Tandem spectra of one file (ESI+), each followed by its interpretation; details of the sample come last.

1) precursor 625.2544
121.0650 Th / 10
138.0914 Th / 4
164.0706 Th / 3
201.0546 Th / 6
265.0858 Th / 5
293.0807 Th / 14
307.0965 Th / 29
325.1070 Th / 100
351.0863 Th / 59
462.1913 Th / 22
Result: Level 3: C36H36N2O8 | [M+H]+ | Grossamide or its isomer or isomer | COc1cc(C2Oc3c(OC)cc(C=CC(=O)NCCc4ccc(O)cc4)cc3C2C(=O)NCCc2ccc(O)cc2)ccc1O. tR 6.5 min.
Peak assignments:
- m/z 121.0650 C8H9O+
- m/z 265.0858 C17H13O3+
- m/z 293.0807 C18H13O4+
- m/z 307.0965 C19H15O4+
- m/z 325.1070 C19H17O5+
- m/z 351.0863 C20H15O6+
- m/z 462.1913 C27H28NO6+

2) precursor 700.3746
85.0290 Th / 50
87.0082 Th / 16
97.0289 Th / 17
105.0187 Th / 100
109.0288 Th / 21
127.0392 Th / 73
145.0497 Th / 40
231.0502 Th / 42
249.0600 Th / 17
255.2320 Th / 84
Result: Likely formula C31H54O16 ([M+NH4]+, ion C31H58NO16+). (p = 0.96). tR 6.2 min.
Peak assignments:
- m/z 85.0290 C4H5O2+
- m/z 87.0082 C3H3O3+
- m/z 97.0289 C5H5O2+
- m/z 105.0187 C3H5O4+
- m/z 109.0288 C6H5O2+
- m/z 127.0392 C6H7O3+
- m/z 145.0497 C6H9O4+
- m/z 231.0502 C9H11O7+
- m/z 249.0600 C9H13O8+
- m/z 255.2320 C16H31O2+

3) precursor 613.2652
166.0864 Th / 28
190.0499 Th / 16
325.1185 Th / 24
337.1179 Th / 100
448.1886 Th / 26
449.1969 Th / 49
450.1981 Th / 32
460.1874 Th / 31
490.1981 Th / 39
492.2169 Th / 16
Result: Likely formula C34H36N4O7 ([M+H]+, ion C34H37N4O7+). (p = 0.95). tR 6.3 min.
Peak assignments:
- m/z 166.0864 C9H12NO2+
- m/z 190.0499 C10H8NO3+
- m/z 325.1185 C18H17N2O4+
- m/z 337.1179 C19H17N2O4+
- m/z 450.1981 C32H24N3+
- m/z 460.1874 C26H26N3O5+
- m/z 490.1981 C27H28N3O6+
- m/z 492.2169 C32H30NO4+

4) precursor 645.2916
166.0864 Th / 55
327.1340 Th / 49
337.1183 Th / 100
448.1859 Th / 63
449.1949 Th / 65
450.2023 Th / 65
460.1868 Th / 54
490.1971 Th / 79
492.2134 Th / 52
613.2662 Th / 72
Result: Likely formula C35H40N4O8 ([M+H]+, ion C35H41N4O8+). (p = 0.95). tR 6.3 min.
Structure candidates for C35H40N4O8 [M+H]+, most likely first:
- C=CC1=C(C)C(Cc2[nH]c(C3c4[nH]c(Cc5[nH]c(C=O)c(C)c5CCO)c(C)c4C(=O)C3C(=O)OC)c(CCC(=O)O)c2C)NC1=O: 0.30
- not listed: 0.70
Peak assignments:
- m/z 166.0864 C9H12NO2+
- m/z 327.1340 C18H19N2O4+
- m/z 337.1183 C19H17N2O4+
- m/z 448.1859 C25H26N3O5+
- m/z 450.2023 C25H28N3O5+
- m/z 460.1868 C26H26N3O5+
- m/z 490.1971 C27H28N3O6+
- m/z 492.2134 C27H30N3O6+
- m/z 613.2662 C34H37N4O7+ (CH4O lost)

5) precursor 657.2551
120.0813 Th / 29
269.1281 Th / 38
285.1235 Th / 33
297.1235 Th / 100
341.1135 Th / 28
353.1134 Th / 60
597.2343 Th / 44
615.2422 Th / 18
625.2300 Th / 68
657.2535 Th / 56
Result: Likely formula C35H36N4O9 ([M+H]+, ion C35H37N4O9+). (p = 0.97). tR 6.1 min.
Structure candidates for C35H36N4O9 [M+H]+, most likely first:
- C=CC1=C(C)C(=Cc2[nH]c(C3c4[nH]c(Cc5[nH]c(C=O)c(C)c5CC(=O)O)c(C)c4C(=O)C3C(=O)OC)c(CCC(=O)O)c2C)NC1=O (in silico): 0.13
- not listed: 0.87
Peak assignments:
- m/z 120.0813 C8H10N+
- m/z 269.1281 C16H17N2O2+
- m/z 285.1235 C16H17N2O3+
- m/z 297.1235 C17H17N2O3+
- m/z 341.1135 C18H17N2O5+
- m/z 353.1134 C19H17N2O5+
- m/z 597.2343 C33H33N4O7+ (C2H4O2 lost)
- m/z 625.2300 C34H33N4O8+ (CH4O lost)
- m/z 657.2535 C35H37N4O9+ (precursor)

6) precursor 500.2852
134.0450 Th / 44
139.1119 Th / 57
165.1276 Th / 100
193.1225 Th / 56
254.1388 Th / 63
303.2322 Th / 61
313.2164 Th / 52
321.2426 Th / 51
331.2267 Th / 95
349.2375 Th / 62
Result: Composition C25H42NO9+; not identified further. (p = 0.93). tR 6.2 min.
Peak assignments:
- m/z 134.0450 C4H8NO4+
- m/z 139.1119 C9H15O+
- m/z 165.1276 C11H17O+
- m/z 193.1225 C12H17O2+
- m/z 254.1388 C13H20NO4+
- m/z 303.2322 C20H31O2+
- m/z 321.2426 C20H33O3+
- m/z 331.2267 C21H31O3+
- m/z 349.2375 C21H33O4+

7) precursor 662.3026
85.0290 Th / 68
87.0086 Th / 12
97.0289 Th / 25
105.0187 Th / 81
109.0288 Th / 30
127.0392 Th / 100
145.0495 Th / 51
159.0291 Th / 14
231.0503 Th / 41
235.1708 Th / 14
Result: Likely formula C30H44O15 ([M+NH4]+, ion C30H48NO15+). (p = 0.97). tR 6.5 min.
Peak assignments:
- m/z 85.0290 C4H5O2+
- m/z 87.0086 C3H3O3+
- m/z 97.0289 C5H5O2+
- m/z 105.0187 C3H5O4+
- m/z 109.0288 C6H5O2+
- m/z 127.0392 C6H7O3+
- m/z 145.0495 C6H9O4+
- m/z 159.0291 C6H7O5+
- m/z 231.0503 C9H11O7+

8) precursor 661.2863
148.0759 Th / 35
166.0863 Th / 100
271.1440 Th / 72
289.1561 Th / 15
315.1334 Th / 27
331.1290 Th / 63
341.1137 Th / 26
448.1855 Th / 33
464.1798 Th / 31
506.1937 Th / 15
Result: Likely formula C35H40N4O9 ([M+H]+, ion C35H41N4O9+). (p = 0.98). tR 6.2 min.
Peak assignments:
- m/z 148.0759 C9H10NO+
- m/z 166.0863 C9H12NO2+
- m/z 271.1440 C16H19N2O2+
- m/z 315.1334 C17H19N2O4+
- m/z 331.1290 C17H19N2O5+
- m/z 341.1137 C18H17N2O5+
- m/z 448.1855 C25H26N3O5+
- m/z 464.1798 C22H28N2O9+•
- m/z 506.1937 C27H28N3O7+

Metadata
Source given for the study: Viridiplantae
Mass spectrometer: Orbitrap Fusion
Study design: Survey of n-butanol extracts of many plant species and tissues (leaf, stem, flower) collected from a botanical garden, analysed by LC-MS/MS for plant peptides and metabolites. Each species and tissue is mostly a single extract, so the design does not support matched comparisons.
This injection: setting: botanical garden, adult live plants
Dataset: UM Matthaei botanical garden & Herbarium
Keywords: Plant peptides
